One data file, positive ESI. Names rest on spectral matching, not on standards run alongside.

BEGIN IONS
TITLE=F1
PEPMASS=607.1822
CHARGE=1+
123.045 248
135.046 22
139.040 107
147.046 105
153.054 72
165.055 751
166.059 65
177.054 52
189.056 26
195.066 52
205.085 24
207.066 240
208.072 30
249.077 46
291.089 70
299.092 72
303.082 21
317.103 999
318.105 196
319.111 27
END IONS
The ion is C32H31O12+. Class: Flavonoids. RT 4.7 min.
Peaks: m/z 123.045 C7H7O2+; m/z 139.040 C7H7O3+; m/z 165.055 C9H9O3+; m/z 195.066 C10H11O4+; m/z 207.066 C11H11O4+; m/z 249.077 C13H13O5+; m/z 291.089 C15H15O6+; m/z 299.092 C17H15O5+; m/z 317.103 C17H17O6+

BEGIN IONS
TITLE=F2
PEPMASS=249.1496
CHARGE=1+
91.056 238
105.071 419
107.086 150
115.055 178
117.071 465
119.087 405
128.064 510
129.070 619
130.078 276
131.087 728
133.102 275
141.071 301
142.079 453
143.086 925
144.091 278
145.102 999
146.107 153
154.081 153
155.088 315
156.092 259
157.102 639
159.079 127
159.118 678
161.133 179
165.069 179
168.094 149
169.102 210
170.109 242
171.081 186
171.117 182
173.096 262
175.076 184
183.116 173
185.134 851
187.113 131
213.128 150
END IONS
C15H21O3+; most likely C15H20O3 as [M+H]+. No structure assigned. Class: Prenol lipids. RT 4.8 min.
Peaks: m/z 91.056 C7H7+ (C8H14O3 lost); m/z 105.071 C8H9+ (C7H12O3 lost); m/z 107.086 C8H11+ (C7H10O3 lost); m/z 115.055 C9H7+ (C6H14O3 lost); m/z 117.071 C9H9+ (C6H12O3 lost); m/z 119.087 C9H11+ (C6H10O3 lost); m/z 128.064 C10H8+•; m/z 129.070 C10H9+ (C5H12O3 lost); m/z 130.078 C10H10+•; m/z 131.087 C10H11+ (C5H10O3 lost); m/z 133.102 C10H13+ (C5H8O3 lost); m/z 142.079 C11H10+•; m/z 143.086 C11H11+ (C4H10O3 lost); m/z 145.102 C11H13+ (C4H8O3 lost); m/z 157.102 C12H13+ (C3H8O3 lost); m/z 159.118 C12H15+ (C3H6O3 lost); m/z 161.133 C12H17+ (C3H4O3 lost); m/z 168.094 C13H12+•; m/z 169.102 C13H13+ (C2H8O3 lost); m/z 170.109 C13H14+•; m/z 171.081 C12H11O+ (C3H10O2 lost); m/z 171.117 C13H15+ (C2H6O3 lost); m/z 175.076 C11H11O2+ (C4H10O lost); m/z 185.134 C14H17+ (CH2O2 + H2O lost); m/z 187.113 C13H15O+ (C2H6O2 lost); m/z 213.128 C15H17O+ (2 H2O lost)

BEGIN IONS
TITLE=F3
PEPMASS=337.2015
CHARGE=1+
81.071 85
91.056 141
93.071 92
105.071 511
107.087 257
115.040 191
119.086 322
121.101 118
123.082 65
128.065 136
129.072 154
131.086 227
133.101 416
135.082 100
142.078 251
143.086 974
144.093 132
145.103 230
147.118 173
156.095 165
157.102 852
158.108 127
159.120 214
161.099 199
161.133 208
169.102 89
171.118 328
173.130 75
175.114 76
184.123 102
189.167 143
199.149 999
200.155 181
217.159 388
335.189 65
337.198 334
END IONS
C19H29O5+; most likely C19H28O5 as [M+H]+. No structure assigned. RT 5.1 min.
Peaks: m/z 81.071 C6H9+; m/z 93.071 C7H9+; m/z 105.071 C8H9+; m/z 107.087 C8H11+; m/z 115.040 C5H7O3+; m/z 119.086 C9H11+; m/z 121.101 C9H13+; m/z 123.082 C8H11O+; m/z 129.072 C10H9+; m/z 131.086 C10H11+; m/z 135.082 C9H11O+; m/z 142.078 C11H10+•; m/z 143.086 C11H11+ (C8H18O5 lost); m/z 144.093 C11H12+•; m/z 145.103 C11H13+ (C8H16O5 lost); m/z 147.118 C11H15+ (C8H14O5 lost); m/z 156.095 C12H12+•; m/z 157.102 C12H13+ (C7H16O5 lost); m/z 161.133 C12H17+ (C7H12O5 lost); m/z 169.102 C13H13+ (C6H16O5 lost); m/z 171.118 C13H15+ (C6H14O5 lost); m/z 199.149 C15H19+ (C4H10O5 lost)

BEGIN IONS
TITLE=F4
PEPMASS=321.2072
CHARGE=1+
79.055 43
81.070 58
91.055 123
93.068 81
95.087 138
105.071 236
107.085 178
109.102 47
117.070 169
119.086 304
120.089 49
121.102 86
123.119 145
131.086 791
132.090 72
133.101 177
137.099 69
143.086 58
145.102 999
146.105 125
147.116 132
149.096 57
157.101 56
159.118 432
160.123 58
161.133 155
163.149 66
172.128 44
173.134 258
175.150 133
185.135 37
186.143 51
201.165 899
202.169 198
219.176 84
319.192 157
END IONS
The ion is C19H29O4+. RT 5.3 min.
Peaks: m/z 79.055 C6H7+; m/z 81.070 C6H9+; m/z 91.055 C7H7+; m/z 95.087 C7H11+; m/z 105.071 C8H9+; m/z 107.085 C8H11+; m/z 109.102 C8H13+; m/z 117.070 C9H9+; m/z 119.086 C9H11+; m/z 121.102 C9H13+; m/z 131.086 C10H11+ (C9H18O4 lost); m/z 133.101 C10H13+ (C9H16O4 lost); m/z 143.086 C11H11+ (C8H18O4 lost); m/z 145.102 C11H13+ (C8H16O4 lost); m/z 157.101 C12H13+ (C7H16O4 lost); m/z 159.118 C12H15+ (C7H14O4 lost); m/z 161.133 C12H17+ (C7H12O4 lost); m/z 163.149 C12H19+ (C7H10O4 lost); m/z 173.134 C13H17+ (C6H12O4 lost); m/z 201.165 C15H21+ (C4H8O4 lost); m/z 219.176 C15H23O+ (C4H6O3 lost)

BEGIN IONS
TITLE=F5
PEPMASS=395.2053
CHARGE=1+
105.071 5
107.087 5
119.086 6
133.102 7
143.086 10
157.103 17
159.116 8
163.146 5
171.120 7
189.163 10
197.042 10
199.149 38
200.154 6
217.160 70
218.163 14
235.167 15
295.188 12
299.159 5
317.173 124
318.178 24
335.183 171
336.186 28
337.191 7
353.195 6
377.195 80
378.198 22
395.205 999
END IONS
C19H32NaO7+; most likely C19H32O7 as [M+Na]+. No structure assigned. Class: Prenol lipids. RT 5.4 min.
Peaks: m/z 133.102 C10H13+; m/z 143.086 C11H11+; m/z 157.103 C12H13+; m/z 199.149 C15H19+ (C4H13NaO7 lost); m/z 217.160 C15H21O+ (C4H11NaO6 lost); m/z 235.167 C13H24NaO2+ (C6H8O5 lost); m/z 335.183 C17H28NaO5+ (C2H4O2 lost); m/z 377.195 C19H30NaO6+ (H2O lost); m/z 395.205 C19H32NaO7+ precursor

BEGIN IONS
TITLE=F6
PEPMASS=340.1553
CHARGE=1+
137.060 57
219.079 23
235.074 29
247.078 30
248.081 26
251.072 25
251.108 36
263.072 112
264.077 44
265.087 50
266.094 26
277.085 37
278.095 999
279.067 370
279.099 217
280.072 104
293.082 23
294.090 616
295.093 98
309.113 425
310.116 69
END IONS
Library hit: Nantenine; C20H21NO4; [M+H]+; O1COc2cc3c(cc21)CC1c2c(cc(OC)c(OC)c2-3)CCN1C. Class: Aporphines. RT 4.4 min.
Peaks: m/z 247.078 C17H11O2+ (C3H11NO2 lost); m/z 251.072 C16H11O3+ (C4H11NO lost); m/z 251.108 C17H15O2+ (C3H7NO2 lost); m/z 263.072 C17H11O3+ (C3H11NO lost); m/z 265.087 C17H13O3+ (C3H9NO lost); m/z 278.095 C18H14O3+•; m/z 294.090 C18H14O4+•; m/z 309.113 C19H17O4+ (CH5N lost)

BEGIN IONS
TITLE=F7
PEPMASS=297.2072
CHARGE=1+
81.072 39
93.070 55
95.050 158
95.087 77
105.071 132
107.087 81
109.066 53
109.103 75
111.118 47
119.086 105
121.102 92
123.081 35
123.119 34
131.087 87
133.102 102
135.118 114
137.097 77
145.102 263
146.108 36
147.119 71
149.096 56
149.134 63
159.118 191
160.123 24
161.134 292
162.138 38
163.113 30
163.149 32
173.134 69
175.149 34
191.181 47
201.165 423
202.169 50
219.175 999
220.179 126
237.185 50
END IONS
The ion is C17H29O4+. RT 5.5 min.
Peaks: m/z 93.070 C7H9+; m/z 95.050 C6H7O+; m/z 95.087 C7H11+; m/z 105.071 C8H9+ (C9H20O4 lost); m/z 107.087 C8H11+ (C9H18O4 lost); m/z 109.066 C7H9O+ (C10H20O3 lost); m/z 109.103 C8H13+ (C9H16O4 lost); m/z 111.118 C8H15+ (C9H14O4 lost); m/z 119.086 C9H11+ (C8H18O4 lost); m/z 121.102 C9H13+ (C8H16O4 lost); m/z 131.087 C10H11+ (C7H18O4 lost); m/z 133.102 C10H13+ (C7H16O4 lost); m/z 135.118 C10H15+ (C7H14O4 lost); m/z 137.097 C9H13O+ (C8H16O3 lost); m/z 145.102 C11H13+ (C6H16O4 lost); m/z 149.096 C10H13O+ (C7H16O3 lost); m/z 149.134 C11H17+ (C6H12O4 lost); m/z 159.118 C12H15+ (C5H14O4 lost); m/z 161.134 C12H17+ (C5H12O4 lost); m/z 191.181 C14H23+ (C3H6O4 lost); m/z 201.165 C15H21+ (C2H8O4 lost); m/z 219.175 C15H23O+ (C2H6O3 lost); m/z 237.185 C15H25O2+ (C2H4O2 lost)

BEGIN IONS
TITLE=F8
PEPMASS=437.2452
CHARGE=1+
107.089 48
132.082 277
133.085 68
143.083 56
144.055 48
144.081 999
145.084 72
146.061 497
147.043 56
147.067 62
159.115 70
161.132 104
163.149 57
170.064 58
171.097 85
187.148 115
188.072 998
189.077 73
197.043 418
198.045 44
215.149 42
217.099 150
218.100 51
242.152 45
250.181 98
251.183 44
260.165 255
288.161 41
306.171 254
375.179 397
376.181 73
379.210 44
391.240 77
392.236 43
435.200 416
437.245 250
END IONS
The ion is C26H33N2O4+. RT 5.3 min.
Peaks: m/z 132.082 C9H10N+; m/z 143.083 C6H11N2O2+; m/z 144.081 C10H10N+; m/z 146.061 C9H8NO+; m/z 163.149 C12H19+; m/z 188.072 C11H10NO2+; m/z 217.099 C12H13N2O2+; m/z 250.181 C15H24NO2+ (C11H9NO2 lost); m/z 260.165 C16H22NO2+ (C10H11NO2 lost); m/z 288.161 C17H22NO3+ (C9H11NO lost); m/z 306.171 C17H24NO4+ (C9H9N lost); m/z 391.240 C25H31N2O2+ (CH2O2 lost); m/z 437.245 C26H33N2O4+ precursor

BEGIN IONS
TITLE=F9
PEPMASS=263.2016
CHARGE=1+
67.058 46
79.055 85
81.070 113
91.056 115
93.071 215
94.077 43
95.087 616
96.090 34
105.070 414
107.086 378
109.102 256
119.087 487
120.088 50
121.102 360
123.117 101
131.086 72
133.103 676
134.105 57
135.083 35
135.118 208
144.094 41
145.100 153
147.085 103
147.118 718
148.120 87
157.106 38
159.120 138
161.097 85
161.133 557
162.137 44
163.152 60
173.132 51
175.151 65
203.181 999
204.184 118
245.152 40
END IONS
The ion is C17H27O2+. Class: Prenol lipids. RT 5.4 min.
Peaks: m/z 79.055 C6H7+ (C11H20O2 lost); m/z 81.070 C6H9+ (C11H18O2 lost); m/z 95.087 C7H11+ (C10H16O2 lost); m/z 105.070 C8H9+ (C9H18O2 lost); m/z 107.086 C8H11+ (C9H16O2 lost); m/z 109.102 C8H13+ (C9H14O2 lost); m/z 119.087 C9H11+ (C8H16O2 lost); m/z 121.102 C9H13+ (C8H14O2 lost); m/z 123.117 C9H15+ (C8H12O2 lost); m/z 131.086 C10H11+ (C7H16O2 lost); m/z 133.103 C10H13+ (C7H14O2 lost); m/z 135.118 C10H15+ (C7H12O2 lost); m/z 147.118 C11H15+ (C6H12O2 lost); m/z 161.097 C11H13O+ (C6H14O lost); m/z 161.133 C12H17+ (C5H10O2 lost); m/z 203.181 C15H23+ (C2H4O2 lost)

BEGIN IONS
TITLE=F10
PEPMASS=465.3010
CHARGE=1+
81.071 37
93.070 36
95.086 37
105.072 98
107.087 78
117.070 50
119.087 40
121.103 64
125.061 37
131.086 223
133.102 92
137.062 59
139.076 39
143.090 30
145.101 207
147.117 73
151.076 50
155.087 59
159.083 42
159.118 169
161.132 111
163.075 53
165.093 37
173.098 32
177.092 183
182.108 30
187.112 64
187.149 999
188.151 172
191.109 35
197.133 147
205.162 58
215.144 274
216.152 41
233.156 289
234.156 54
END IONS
The ion is C30H41O4+. RT 5.3 min.
Peaks: m/z 107.087 C8H11+; m/z 117.070 C9H9+; m/z 121.103 C9H13+; m/z 131.086 C10H11+; m/z 133.102 C10H13+; m/z 147.117 C11H15+; m/z 151.076 C9H11O2+; m/z 155.087 C12H11+; m/z 159.118 C12H15+; m/z 163.075 C10H11O2+; m/z 177.092 C11H13O2+; m/z 187.112 C13H15O+; m/z 187.149 C14H19+; m/z 197.133 C15H17+; m/z 215.144 C15H19O+
Structure candidates for C15H20O2 [2M+H]+, most likely first: C=C1C(=O)OC2CC3(C)CCCC(=C)C3CC12, p=0.30; Frullanolide, C=C1C(=O)OC2C3=C(C)CCCC3(C)CCC12, p=0.22; none of these, p=0.48

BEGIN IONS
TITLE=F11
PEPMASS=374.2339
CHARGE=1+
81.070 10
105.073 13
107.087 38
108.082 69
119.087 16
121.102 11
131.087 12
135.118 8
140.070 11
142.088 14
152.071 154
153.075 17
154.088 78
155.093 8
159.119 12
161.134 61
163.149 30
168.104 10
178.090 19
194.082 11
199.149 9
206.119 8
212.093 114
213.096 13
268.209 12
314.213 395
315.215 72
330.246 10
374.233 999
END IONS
C22H32NO4+; most likely C22H31NO4 as [M+H]+. No structure assigned. RT 5.0 min.
Peaks: m/z 107.087 C8H11+; m/z 108.082 C7H10N+; m/z 152.071 C8H10NO2+; m/z 154.088 C8H12NO2+; m/z 161.134 C12H17+; m/z 163.149 C12H19+; m/z 212.093 C10H14NO4+ (C12H18 lost); m/z 314.213 C20H28NO2+ (C2H4O2 lost); m/z 374.233 C22H32NO4+ precursor

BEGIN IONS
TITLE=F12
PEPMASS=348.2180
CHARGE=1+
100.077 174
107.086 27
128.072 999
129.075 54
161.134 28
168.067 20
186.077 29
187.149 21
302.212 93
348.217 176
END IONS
C20H30NO4+; most likely C20H29NO4 as [M+H]+. No structure assigned. Class: Prenol lipids. RT 4.6 min.
Peaks: m/z 100.077 C5H10NO+; m/z 128.072 C6H10NO2+; m/z 302.212 C19H28NO2+ (CH2O2 lost); m/z 348.217 C20H30NO4+ precursor
Structure candidates for C20H29NO4 [M+H]+, most likely first: C=C1CCCC2(C)CC3OC(=O)C(CN4CCCC4C(=O)O)C3CC12, p=0.29; CC1=CC2OC(=O)C(CN3CCCC3C(=O)O)C2CCC(C)=CCC1, p=0.22; none of these, p=0.49

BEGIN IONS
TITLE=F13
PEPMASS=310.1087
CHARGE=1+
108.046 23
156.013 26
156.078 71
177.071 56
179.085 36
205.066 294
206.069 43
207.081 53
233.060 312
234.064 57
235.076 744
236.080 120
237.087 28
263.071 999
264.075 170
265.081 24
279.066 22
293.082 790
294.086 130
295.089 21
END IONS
The ion is C18H16NO4+. RT 4.3 min.
Peaks: m/z 177.071 C14H9+ (C4H7NO4 lost); m/z 205.066 C15H9O+ (C3H7NO3 lost); m/z 233.060 C16H9O2+ (C2H7NO2 lost); m/z 235.076 C16H11O2+ (C2H5NO2 lost); m/z 263.071 C17H11O3+ (CH5NO lost); m/z 293.082 C18H13O4+ (NH3 lost)

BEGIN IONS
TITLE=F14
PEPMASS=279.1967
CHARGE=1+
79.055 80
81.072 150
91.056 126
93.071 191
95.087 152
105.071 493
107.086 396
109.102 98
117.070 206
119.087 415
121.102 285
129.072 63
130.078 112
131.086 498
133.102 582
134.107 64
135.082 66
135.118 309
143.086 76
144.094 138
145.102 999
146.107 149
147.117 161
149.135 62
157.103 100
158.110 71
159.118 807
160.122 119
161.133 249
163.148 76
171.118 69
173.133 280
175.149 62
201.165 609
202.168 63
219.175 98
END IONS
The ion is C17H27O3+. RT 5.0 min.
Peaks: m/z 79.055 C6H7+; m/z 91.056 C7H7+ (C10H20O3 lost); m/z 93.071 C7H9+ (C10H18O3 lost); m/z 95.087 C7H11+ (C10H16O3 lost); m/z 105.071 C8H9+ (C9H18O3 lost); m/z 107.086 C8H11+ (C9H16O3 lost); m/z 109.102 C8H13+ (C9H14O3 lost); m/z 117.070 C9H9+ (C8H18O3 lost); m/z 119.087 C9H11+ (C8H16O3 lost); m/z 121.102 C9H13+ (C8H14O3 lost); m/z 130.078 C10H10+•; m/z 131.086 C10H11+ (C7H16O3 lost); m/z 133.102 C10H13+ (C7H14O3 lost); m/z 135.082 C9H11O+ (C8H16O2 lost); m/z 135.118 C10H15+ (C7H12O3 lost); m/z 143.086 C11H11+ (C6H16O3 lost); m/z 144.094 C11H12+•; m/z 145.102 C11H13+ (C6H14O3 lost); m/z 147.117 C11H15+ (C6H12O3 lost); m/z 159.118 C12H15+ (C5H12O3 lost); m/z 161.133 C12H17+ (C5H10O3 lost); m/z 173.133 C13H17+ (C4H10O3 lost); m/z 175.149 C13H19+ (C4H8O3 lost); m/z 201.165 C15H21+ (C2H6O3 lost); m/z 219.175 C15H23O+ (C2H4O2 lost)

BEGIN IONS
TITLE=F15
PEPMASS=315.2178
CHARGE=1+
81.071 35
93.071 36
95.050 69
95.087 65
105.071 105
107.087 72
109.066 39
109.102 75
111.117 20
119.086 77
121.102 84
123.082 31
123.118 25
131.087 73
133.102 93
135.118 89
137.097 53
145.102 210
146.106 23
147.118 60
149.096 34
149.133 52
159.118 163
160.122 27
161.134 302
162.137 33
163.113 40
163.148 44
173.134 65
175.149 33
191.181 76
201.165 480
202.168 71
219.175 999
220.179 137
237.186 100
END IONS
C17H31O5+; most likely C17H30O5 as [M+H]+. No structure assigned. Class: Prenol lipids. RT 5.5 min.
Peaks: m/z 95.050 C6H7O+; m/z 95.087 C7H11+; m/z 105.071 C8H9+; m/z 107.087 C8H11+; m/z 109.102 C8H13+; m/z 119.086 C9H11+ (C8H20O5 lost); m/z 121.102 C9H13+ (C8H18O5 lost); m/z 131.087 C10H11+ (C7H20O5 lost); m/z 133.102 C10H13+ (C7H18O5 lost); m/z 135.118 C10H15+ (C7H16O5 lost); m/z 137.097 C9H13O+ (C8H18O4 lost); m/z 145.102 C11H13+ (C6H18O5 lost); m/z 147.118 C11H15+ (C6H16O5 lost); m/z 149.133 C11H17+ (C6H14O5 lost); m/z 159.118 C12H15+ (C5H16O5 lost); m/z 161.134 C12H17+ (C5H14O5 lost); m/z 163.113 C11H15O+ (C6H16O4 lost); m/z 173.134 C13H17+ (C4H14O5 lost); m/z 191.181 C14H23+ (C3H8O5 lost); m/z 201.165 C15H21+ (C2H10O5 lost); m/z 219.175 C15H23O+ (C2H8O4 lost); m/z 237.186 C15H25O2+ (C2H6O3 lost)

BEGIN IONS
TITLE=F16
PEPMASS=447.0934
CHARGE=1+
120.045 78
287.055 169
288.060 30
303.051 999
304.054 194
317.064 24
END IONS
The ion is C21H19O11+. Class: Flavonoids. RT 4.3 min.
Peaks: m/z 303.051 C15H11O7+ (C6H8O4 lost)

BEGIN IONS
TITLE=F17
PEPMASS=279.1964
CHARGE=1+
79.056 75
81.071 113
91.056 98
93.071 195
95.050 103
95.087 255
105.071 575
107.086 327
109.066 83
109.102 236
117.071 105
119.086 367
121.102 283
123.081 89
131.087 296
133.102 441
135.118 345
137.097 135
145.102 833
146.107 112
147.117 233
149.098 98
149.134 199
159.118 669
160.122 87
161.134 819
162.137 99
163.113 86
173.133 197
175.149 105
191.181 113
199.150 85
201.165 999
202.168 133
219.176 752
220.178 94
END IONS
The ion is C17H27O3+. RT 5.5 min.
Peaks: m/z 81.071 C6H9+ (C11H18O3 lost); m/z 91.056 C7H7+ (C10H20O3 lost); m/z 93.071 C7H9+ (C10H18O3 lost); m/z 95.050 C6H7O+ (C11H20O2 lost); m/z 95.087 C7H11+ (C10H16O3 lost); m/z 105.071 C8H9+ (C9H18O3 lost); m/z 107.086 C8H11+ (C9H16O3 lost); m/z 109.066 C7H9O+ (C10H18O2 lost); m/z 109.102 C8H13+ (C9H14O3 lost); m/z 117.071 C9H9+ (C8H18O3 lost); m/z 119.086 C9H11+ (C8H16O3 lost); m/z 121.102 C9H13+ (C8H14O3 lost); m/z 123.081 C8H11O+ (C9H16O2 lost); m/z 131.087 C10H11+ (C7H16O3 lost); m/z 133.102 C10H13+ (C7H14O3 lost); m/z 135.118 C10H15+ (C7H12O3 lost); m/z 137.097 C9H13O+ (C8H14O2 lost); m/z 145.102 C11H13+ (C6H14O3 lost); m/z 147.117 C11H15+ (C6H12O3 lost); m/z 149.098 C10H13O+ (C7H14O2 lost); m/z 149.134 C11H17+ (C6H10O3 lost); m/z 159.118 C12H15+ (C5H12O3 lost); m/z 161.134 C12H17+ (C5H10O3 lost); m/z 163.113 C11H15O+ (C6H12O2 lost); m/z 173.133 C13H17+ (C4H10O3 lost); m/z 175.149 C13H19+ (C4H8O3 lost); m/z 191.181 C14H23+ (C3H4O3 lost); m/z 199.150 C15H19+ (C2H8O3 lost); m/z 201.165 C15H21+ (C2H6O3 lost); m/z 219.176 C15H23O+ (C2H4O2 lost)

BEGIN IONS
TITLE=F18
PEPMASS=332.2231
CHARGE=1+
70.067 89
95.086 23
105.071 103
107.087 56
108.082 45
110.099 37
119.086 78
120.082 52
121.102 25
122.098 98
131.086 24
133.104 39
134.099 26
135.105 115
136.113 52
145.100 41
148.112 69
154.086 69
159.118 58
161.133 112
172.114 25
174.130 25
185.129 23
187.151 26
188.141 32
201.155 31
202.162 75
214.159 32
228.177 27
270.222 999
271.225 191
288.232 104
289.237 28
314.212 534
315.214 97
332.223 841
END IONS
The ion is C20H30NO3+. RT 4.7 min.
Peaks: m/z 105.071 C8H9+; m/z 107.087 C8H11+; m/z 108.082 C7H10N+; m/z 119.086 C9H11+; m/z 120.082 C8H10N+; m/z 122.098 C8H12N+; m/z 135.105 C9H13N+•; m/z 136.113 C9H14N+ (C11H16O3 lost); m/z 159.118 C12H15+ (C8H15NO3 lost); m/z 161.133 C12H17+ (C8H13NO3 lost); m/z 270.222 C19H28N+ (CH2O3 lost); m/z 314.212 C20H28NO2+ (H2O lost); m/z 332.223 C20H30NO3+ precursor

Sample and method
Source given for the study: food metagenome
Mass spectrometer: maXis
Study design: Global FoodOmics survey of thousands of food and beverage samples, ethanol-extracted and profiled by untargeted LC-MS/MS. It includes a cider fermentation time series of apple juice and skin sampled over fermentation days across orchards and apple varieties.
Sample metadata: material: food; method: C18 reverse phase, positive ESI, maXis Impact HD; extract: ethanol-water
Dataset: GFOP - Food - Plate1-26;28
Accession: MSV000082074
